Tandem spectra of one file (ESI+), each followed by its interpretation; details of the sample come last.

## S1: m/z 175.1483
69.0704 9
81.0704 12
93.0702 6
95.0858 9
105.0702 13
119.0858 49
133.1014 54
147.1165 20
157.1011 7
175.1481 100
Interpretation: Ion formula C13H19+; adduct and structure open. Elutes at 7.0 min.
Annotated peaks: 69.0704 C5H9+; 81.0704 C6H9+; 93.0702 C7H9+; 95.0858 C7H11+; 105.0702 C8H9+; 119.0858 C9H11+; 133.1014 C10H13+; 147.1165 C11H15+; 175.1481 C13H19+ precursor
Ranked candidates for C13H20O [M+H-H2O]+: 2,5,5-trimethyl-1,3,6,7-tetrahydronaphthalen-2-ol, CC1(O)CC=C2C(=CCCC2(C)C)C1, p=0.12; CC1=CC2=CC(O)CC(C)(C)C2CC1 (in silico), p=0.03; other, p=0.85

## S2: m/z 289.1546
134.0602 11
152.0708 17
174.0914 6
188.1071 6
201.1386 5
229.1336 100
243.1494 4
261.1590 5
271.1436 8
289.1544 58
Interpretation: Ion formula C16H21N2O3+; adduct and structure open. Elutes at 7.2 min.
Annotated peaks: 134.0602 C8H8NO+; 152.0708 C8H10NO2+; 174.0914 C11H12NO+; 188.1071 C12H14NO+; 201.1386 C13H17N2+; 229.1336 C14H17N2O+; 243.1494 C15H19N2O+; 289.1544 C16H21N2O3+ precursor

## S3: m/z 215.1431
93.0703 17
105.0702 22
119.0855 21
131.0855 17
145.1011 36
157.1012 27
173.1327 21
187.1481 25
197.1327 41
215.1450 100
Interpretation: Ion formula C15H19O+; adduct and structure open. Class: Prenol lipids. Elutes at 6.7 min.
Annotated peaks: 93.0703 C7H9+; 105.0702 C8H9+; 119.0855 C9H11+; 131.0855 C10H11+; 145.1011 C11H13+; 157.1012 C12H13+; 173.1327 C13H17+; 187.1481 C14H19+; 197.1327 C15H17+; 215.1450 C15H19O+ precursor

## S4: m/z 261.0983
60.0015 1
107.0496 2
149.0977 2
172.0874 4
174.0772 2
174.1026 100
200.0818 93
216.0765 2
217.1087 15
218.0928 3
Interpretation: Ion C12H13N4O3+, likely [M+H]+ of C12H12N4O3; structure open. Elutes at 7.7 min.
Annotated peaks: 172.0874 C10H10N3+; 174.1026 C10H12N3+; 200.0818 C11H10N3O+; 217.1087 C11H13N4O+

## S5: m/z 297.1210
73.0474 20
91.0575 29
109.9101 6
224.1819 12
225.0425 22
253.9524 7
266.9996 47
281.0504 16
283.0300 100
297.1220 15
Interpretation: No confident match or formula. Elutes at 7.3 min.

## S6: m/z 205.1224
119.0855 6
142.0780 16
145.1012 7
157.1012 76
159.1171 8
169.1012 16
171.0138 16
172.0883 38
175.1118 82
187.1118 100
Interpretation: Ion formula C13H17O2+; adduct and structure open. Elutes at 7.5 min.
Annotated peaks: 119.0855 C9H11+; 142.0780 C11H10+•; 145.1012 C11H13+; 157.1012 C12H13+; 159.1171 C12H15+; 169.1012 C13H13+; 172.0883 C12H12O+•; 175.1118 C12H15O+; 187.1118 C13H15O+

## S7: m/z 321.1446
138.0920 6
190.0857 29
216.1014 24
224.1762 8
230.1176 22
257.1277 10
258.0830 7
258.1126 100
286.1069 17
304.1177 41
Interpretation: Ion formula C16H21N2O5+; adduct and structure open. Elutes at 6.9 min.
Annotated peaks: 138.0920 C8H12NO+; 230.1176 C14H16NO2+; 258.1126 C15H16NO3+; 304.1177 C16H18NO5+

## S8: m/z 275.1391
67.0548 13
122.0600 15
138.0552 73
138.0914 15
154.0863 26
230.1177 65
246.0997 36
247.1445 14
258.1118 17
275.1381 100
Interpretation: Ion formula C15H19N2O3+; adduct and structure open. Elutes at 6.8 min.
Annotated peaks: 67.0548 C5H7+; 122.0600 C7H8NO+; 138.0552 C7H8NO2+; 138.0914 C8H12NO+; 154.0863 C8H12NO2+; 230.1177 C14H16NO2+; 246.0997 C13H14N2O3+•; 247.1445 C14H19N2O2+; 275.1381 C15H19N2O3+ precursor

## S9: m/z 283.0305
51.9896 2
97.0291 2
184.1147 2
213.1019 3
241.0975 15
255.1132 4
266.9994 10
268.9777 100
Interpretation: Not annotated. Elutes at 7.0 min.

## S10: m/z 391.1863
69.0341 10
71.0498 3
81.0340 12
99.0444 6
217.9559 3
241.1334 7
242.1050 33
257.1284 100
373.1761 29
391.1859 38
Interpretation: Ion formula C20H27N2O6+; adduct and structure open. Elutes at 7.2 min.
Annotated peaks: 69.0341 C4H5O+; 81.0340 C5H5O+; 99.0444 C5H7O2+; 241.1334 C15H17N2O+; 242.1050 C14H14N2O2+•; 257.1284 C15H17N2O2+; 373.1761 C20H25N2O5+; 391.1859 C20H27N2O6+ precursor

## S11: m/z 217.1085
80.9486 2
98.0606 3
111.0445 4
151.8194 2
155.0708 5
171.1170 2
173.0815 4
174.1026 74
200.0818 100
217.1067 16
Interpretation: Ion formula C11H13N4O+; adduct and structure open. Elutes at 7.6 min.
Annotated peaks: 174.1026 C10H12N3+; 200.0818 C11H10N3O+; 217.1067 C11H13N4O+ precursor

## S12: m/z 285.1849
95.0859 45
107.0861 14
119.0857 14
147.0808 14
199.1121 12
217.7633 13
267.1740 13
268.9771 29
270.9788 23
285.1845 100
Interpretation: Ion formula C19H25O2+; adduct and structure open. Elutes at 7.1 min.
Annotated peaks: 95.0859 C7H11+; 107.0861 C8H11+; 119.0857 C9H11+; 147.0808 C10H11O+; 199.1121 C14H15O+; 285.1845 C19H25O2+ precursor
Ranked candidates: CC12CC(=O)C3C(CC=C4C=CCCC43C)C1CCC2=O as [M+H]+, p=0.07; CC#CC12CCC(=O)C=C1C1(C)CCC(=O)C(C)C1CC2 as [M+H]+, p=0.06; 16-Oxocafestol, CC12CCc3occc3C1CCC13CC(=O)C(CCC12)C3 as [M+H]+, p=0.04; CC12CCC3C(=CC=C4CC(=O)CCC43C)C1CCC2=O as [M+H]+, p=0.03; CC12CC(=O)C3C(CC=C4CC(O)CCC43C)C1CCC2=O as [M+H-H2O]+, p=0.03; other, p=0.77

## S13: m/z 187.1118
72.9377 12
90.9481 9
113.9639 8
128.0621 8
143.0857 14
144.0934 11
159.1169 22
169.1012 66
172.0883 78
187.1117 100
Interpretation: Ion formula C13H15O+; adduct and structure open. Elutes at 7.5 min.
Annotated peaks: 128.0621 C10H8+•; 143.0857 C11H11+; 144.0934 C11H12+•; 159.1169 C12H15+; 169.1012 C13H13+; 172.0883 C12H12O+•; 187.1117 C13H15O+ precursor

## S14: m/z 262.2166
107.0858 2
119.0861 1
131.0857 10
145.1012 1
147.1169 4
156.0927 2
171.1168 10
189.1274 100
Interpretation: Ion formula probably C17H28NO+. Elutes at 7.4 min.
Annotated peaks: 131.0857 C10H11+; 147.1169 C11H15+; 189.1274 C13H17O+

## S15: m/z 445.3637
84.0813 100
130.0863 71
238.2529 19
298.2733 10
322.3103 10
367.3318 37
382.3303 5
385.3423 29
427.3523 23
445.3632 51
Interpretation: Ion C24H49N2O5+, likely [M+H]+ of C24H48N2O5; structure open. Class: Carboxylic acids and derivatives. Elutes at 7.7 min.
Annotated peaks: 84.0813 C5H10N+; 130.0863 C6H12NO2+; 238.2529 C16H32N+; 322.3103 C21H40NO+; 367.3318 C22H43N2O2+; 385.3423 C22H45N2O3+; 445.3632 C24H49N2O5+ precursor

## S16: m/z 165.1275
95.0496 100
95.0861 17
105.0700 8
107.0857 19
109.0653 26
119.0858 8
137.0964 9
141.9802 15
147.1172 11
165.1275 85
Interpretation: Ion formula C11H17O+; adduct and structure open. Elutes at 7.1 min.
Annotated peaks: 95.0496 C6H7O+; 95.0861 C7H11+; 105.0700 C8H9+; 107.0857 C8H11+; 109.0653 C7H9O+; 119.0858 C9H11+; 137.0964 C9H13O+; 147.1172 C11H15+; 165.1275 C11H17O+ precursor

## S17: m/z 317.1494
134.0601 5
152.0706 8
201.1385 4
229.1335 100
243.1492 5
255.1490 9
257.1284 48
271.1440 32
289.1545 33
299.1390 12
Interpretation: Ion C17H21N2O4+, likely [M+H]+ of C17H20N2O4; structure open. Class: Tetrapyrroles and derivatives. Elutes at 7.2 min.
Annotated peaks: 134.0601 C8H8NO+; 152.0706 C8H10NO2+; 229.1335 C14H17N2O+; 243.1492 C15H19N2O+; 255.1490 C16H19N2O+; 257.1284 C15H17N2O2+; 271.1440 C16H19N2O2+; 289.1545 C16H21N2O3+; 299.1390 C17H19N2O3+
Ranked candidates for C17H20N2O4 [M+H]+: CCC1=C(C)C(=O)NC1=Cc1[nH]c(C=O)c(CCC(=O)O)c1C (in silico), p=0.11; CCC1=C(C)C(=Cc2[nH]c(C=O)c(CCC(=O)O)c2C)NC1=O (in silico), p=0.05; other, p=0.84

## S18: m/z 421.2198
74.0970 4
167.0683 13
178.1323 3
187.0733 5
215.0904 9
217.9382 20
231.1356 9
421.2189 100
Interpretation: Unassigned. Elutes at 7.7 min.

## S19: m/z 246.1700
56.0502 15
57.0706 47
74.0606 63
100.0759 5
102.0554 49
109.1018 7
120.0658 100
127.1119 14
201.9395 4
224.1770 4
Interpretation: Ion formula C12H24NO4+; adduct and structure open. Class: Carboxylic acids and derivatives. Elutes at 7.7 min.
Annotated peaks: 56.0502 C3H6N+; 57.0706 C4H9+; 74.0606 C3H8NO+; 100.0759 C5H10NO+; 102.0554 C4H8NO2+; 109.1018 C8H13+; 120.0658 C4H10NO3+; 127.1119 C8H15O+

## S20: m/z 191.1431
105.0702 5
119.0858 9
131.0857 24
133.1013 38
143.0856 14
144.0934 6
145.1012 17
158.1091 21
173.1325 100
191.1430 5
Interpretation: Ion formula C13H19O+; adduct and structure open. Elutes at 6.9 min.
Annotated peaks: 105.0702 C8H9+; 119.0858 C9H11+; 131.0857 C10H11+; 133.1013 C10H13+; 143.0856 C11H11+; 145.1012 C11H13+; 158.1091 C12H14+•; 173.1325 C13H17+; 191.1430 C13H19O+ precursor

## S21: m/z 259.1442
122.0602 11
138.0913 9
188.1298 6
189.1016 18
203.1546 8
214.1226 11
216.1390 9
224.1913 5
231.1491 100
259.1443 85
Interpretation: Ion formula probably C15H19N2O2+. Elutes at 7.5 min.
Annotated peaks: 122.0602 C7H8NO+; 138.0913 C8H12NO+; 203.1546 C13H19N2+; 214.1226 C14H16NO+; 216.1390 C14H18NO+; 231.1491 C14H19N2O+; 259.1443 C15H19N2O2+ precursor

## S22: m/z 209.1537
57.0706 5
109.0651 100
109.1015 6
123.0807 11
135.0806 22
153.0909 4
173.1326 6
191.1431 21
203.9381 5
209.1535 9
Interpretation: Ion C13H21O2+, likely [M+H]+ of C13H20O2; structure open. Elutes at 7.4 min.
Annotated peaks: 57.0706 C4H9+; 109.0651 C7H9O+; 109.1015 C8H13+; 123.0807 C8H11O+; 135.0806 C9H11O+; 153.0909 C9H13O2+; 173.1326 C13H17+; 191.1431 C13H19O+; 209.1535 C13H21O2+ precursor

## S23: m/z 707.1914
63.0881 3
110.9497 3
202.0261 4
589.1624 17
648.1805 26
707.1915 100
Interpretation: No annotation. Elutes at 7.0 min.

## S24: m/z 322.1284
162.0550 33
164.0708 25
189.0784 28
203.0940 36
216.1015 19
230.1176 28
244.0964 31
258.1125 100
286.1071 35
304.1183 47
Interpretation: Ion C16H20NO6+, likely [M+H]+ of C16H19NO6; structure open. Elutes at 7.0 min.
Annotated peaks: 162.0550 C9H8NO2+; 164.0708 C9H10NO2+; 189.0784 C11H11NO2+•; 203.0940 C12H13NO2+•; 230.1176 C14H16NO2+; 258.1125 C15H16NO3+; 304.1183 C16H18NO5+

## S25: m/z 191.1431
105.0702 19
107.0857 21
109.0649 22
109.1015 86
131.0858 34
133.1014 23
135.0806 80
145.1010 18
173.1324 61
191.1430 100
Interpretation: Ion formula C13H19O+; adduct and structure open. Elutes at 7.3 min.
Annotated peaks: 105.0702 C8H9+; 107.0857 C8H11+; 109.0649 C7H9O+; 109.1015 C8H13+; 131.0858 C10H11+; 133.1014 C10H13+; 135.0806 C9H11O+; 145.1010 C11H13+; 173.1324 C13H17+; 191.1430 C13H19O+ precursor

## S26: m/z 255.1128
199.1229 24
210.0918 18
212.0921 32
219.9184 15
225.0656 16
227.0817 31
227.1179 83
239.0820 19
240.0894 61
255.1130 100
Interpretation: Ion formula C15H15N2O2+; adduct and structure open. Elutes at 7.4 min.
Annotated peaks: 199.1229 C13H15N2+; 210.0918 C14H12NO+; 225.0656 C13H9N2O2+; 227.0817 C13H11N2O2+; 227.1179 C14H15N2O+; 239.0820 C14H11N2O2+; 240.0894 C14H12N2O2+•; 255.1130 C15H15N2O2+ precursor

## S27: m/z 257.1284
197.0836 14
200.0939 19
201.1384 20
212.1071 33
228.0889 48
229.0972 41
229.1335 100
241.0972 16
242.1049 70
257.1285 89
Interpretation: Ion formula C15H17N2O2+; adduct and structure open. May be an in-source fragment. Elutes at 7.3 min.
Annotated peaks: 197.0836 C13H11NO+•; 201.1384 C13H17N2+; 212.1071 C14H14NO+; 229.0972 C13H13N2O2+; 229.1335 C14H17N2O+; 241.0972 C14H13N2O2+; 242.1049 C14H14N2O2+•; 257.1285 C15H17N2O2+ precursor

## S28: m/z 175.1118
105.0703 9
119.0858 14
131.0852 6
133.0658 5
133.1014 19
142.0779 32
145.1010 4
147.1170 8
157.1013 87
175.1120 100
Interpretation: Ion formula C12H15O+; adduct and structure open. Elutes at 7.5 min.
Annotated peaks: 105.0703 C8H9+; 119.0858 C9H11+; 131.0852 C10H11+; 133.0658 C9H9O+; 133.1014 C10H13+; 142.0779 C11H10+•; 145.1010 C11H13+; 147.1170 C11H15+; 157.1013 C12H13+; 175.1120 C12H15O+ precursor

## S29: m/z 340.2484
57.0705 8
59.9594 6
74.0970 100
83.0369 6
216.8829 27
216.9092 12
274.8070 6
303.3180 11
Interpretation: Ion formula C19H34NO4+; adduct and structure open. Elutes at 7.3 min.
Annotated peaks: 57.0705 C4H9+

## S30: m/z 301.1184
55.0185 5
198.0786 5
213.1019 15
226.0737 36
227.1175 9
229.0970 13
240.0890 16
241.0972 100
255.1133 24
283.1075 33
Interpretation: Ion C16H17N2O4+, likely [M+H]+ of C16H16N2O4; structure open. Elutes at 6.7 min.
Annotated peaks: 55.0185 C3H3O+; 213.1019 C13H13N2O+; 226.0737 C13H10N2O2+•; 227.1175 C14H15N2O+; 229.0970 C13H13N2O2+; 240.0890 C14H12N2O2+•; 241.0972 C14H13N2O2+; 255.1133 C15H15N2O2+; 283.1075 C16H15N2O3+

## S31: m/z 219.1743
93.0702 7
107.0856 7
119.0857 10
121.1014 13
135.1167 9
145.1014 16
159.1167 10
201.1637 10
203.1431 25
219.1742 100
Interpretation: Ion formula C15H23O+; adduct and structure open. Elutes at 7.1 min.
Annotated peaks: 93.0702 C7H9+; 107.0856 C8H11+; 119.0857 C9H11+; 121.1014 C9H13+; 135.1167 C10H15+; 145.1014 C11H13+; 159.1167 C12H15+; 201.1637 C15H21+; 203.1431 C14H19O+; 219.1742 C15H23O+ precursor
Ranked candidates for C15H24O2 [M+H-H2O]+: 3,5-Di-tert-butyl-4-hydroxybenzyl alcohol, CC(C)(C)c1cc(CO)cc(C(C)(C)C)c1O, p=0.44; other, p=0.56

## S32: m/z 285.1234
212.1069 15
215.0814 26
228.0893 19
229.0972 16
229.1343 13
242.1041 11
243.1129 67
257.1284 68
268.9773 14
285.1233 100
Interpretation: Ion formula C16H17N2O3+; adduct and structure open. Elutes at 6.9 min.
Annotated peaks: 212.1069 C14H14NO+; 215.0814 C12H11N2O2+; 228.0893 C13H12N2O2+•; 229.0972 C13H13N2O2+; 229.1343 C14H17N2O+; 243.1129 C14H15N2O2+; 257.1284 C15H17N2O2+; 285.1233 C16H17N2O3+ precursor

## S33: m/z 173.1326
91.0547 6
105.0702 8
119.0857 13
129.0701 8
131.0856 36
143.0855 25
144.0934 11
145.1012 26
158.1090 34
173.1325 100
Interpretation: Ion formula C13H17+; adduct and structure open. Elutes at 6.9 min.
Annotated peaks: 91.0547 C7H7+; 105.0702 C8H9+; 119.0857 C9H11+; 129.0701 C10H9+; 131.0856 C10H11+; 143.0855 C11H11+; 144.0934 C11H12+•; 145.1012 C11H13+; 158.1090 C12H14+•; 173.1325 C13H17+ precursor

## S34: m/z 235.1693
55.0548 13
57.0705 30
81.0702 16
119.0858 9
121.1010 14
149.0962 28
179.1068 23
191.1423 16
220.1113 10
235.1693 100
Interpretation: Ion formula C15H23O2+; adduct and structure open. Elutes at 7.8 min.
Annotated peaks: 55.0548 C4H7+; 57.0705 C4H9+; 81.0702 C6H9+; 119.0858 C9H11+; 121.1010 C9H13+; 149.0962 C10H13O+; 179.1068 C11H15O2+; 235.1693 C15H23O2+ precursor

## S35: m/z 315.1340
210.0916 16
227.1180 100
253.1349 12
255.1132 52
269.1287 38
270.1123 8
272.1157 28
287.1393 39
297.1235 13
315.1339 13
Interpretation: Ion C17H19N2O4+, likely [M+H]+ of C17H18N2O4; structure open. Class: Tetrapyrroles and derivatives. Elutes at 7.0 min.
Annotated peaks: 210.0916 C14H12NO+; 227.1180 C14H15N2O+; 253.1349 C16H17N2O+; 255.1132 C15H15N2O2+; 269.1287 C16H17N2O2+; 270.1123 C16H16NO3+; 272.1157 C15H16N2O3+•; 287.1393 C16H19N2O3+; 297.1235 C17H17N2O3+; 315.1339 C17H19N2O4+ precursor
Ranked candidates for C17H18N2O4 [M+H]+: C=CC1=C(C)C(=O)NC1=Cc1[nH]c(C=O)c(CCC(=O)O)c1C, p=0.18; C=CC1=C(C)C(=Cc2[nH]c(C=O)c(CCC(=O)O)c2C)NC1=O, p=0.09; other, p=0.73

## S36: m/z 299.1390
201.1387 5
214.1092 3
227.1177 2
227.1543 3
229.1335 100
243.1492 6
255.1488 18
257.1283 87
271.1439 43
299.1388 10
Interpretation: Ion formula C17H19N2O3+; adduct and structure open. Elutes at 7.2 min.
Annotated peaks: 201.1387 C13H17N2+; 229.1335 C14H17N2O+; 243.1492 C15H19N2O+; 255.1488 C16H19N2O+; 257.1283 C15H17N2O2+; 271.1439 C16H19N2O2+; 299.1388 C17H19N2O3+ precursor

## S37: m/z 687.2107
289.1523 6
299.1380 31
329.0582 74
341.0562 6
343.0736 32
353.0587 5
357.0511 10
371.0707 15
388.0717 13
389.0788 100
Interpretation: Unassigned. Elutes at 7.2 min.

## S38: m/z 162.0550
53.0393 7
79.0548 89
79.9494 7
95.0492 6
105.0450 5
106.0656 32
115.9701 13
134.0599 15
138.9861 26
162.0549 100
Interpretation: Ion formula C9H8NO2+; adduct and structure open. Elutes at 7.1 min.
Annotated peaks: 53.0393 C4H5+; 79.0548 C6H7+; 95.0492 C6H7O+; 106.0656 C7H8N+; 134.0599 C8H8NO+; 162.0549 C9H8NO2+ precursor

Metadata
Source: Synechocystis sp. PCC 6803 substr. GT-T
Acquired on: Q Exactive HF
Extract: solid phase extraction
Setting: shaking flask culture
Material: culture supernatant
Project: Non-targeted metabolomics with extracts of 20 cyanobacterial strains - contribution to microbeMASST
Repository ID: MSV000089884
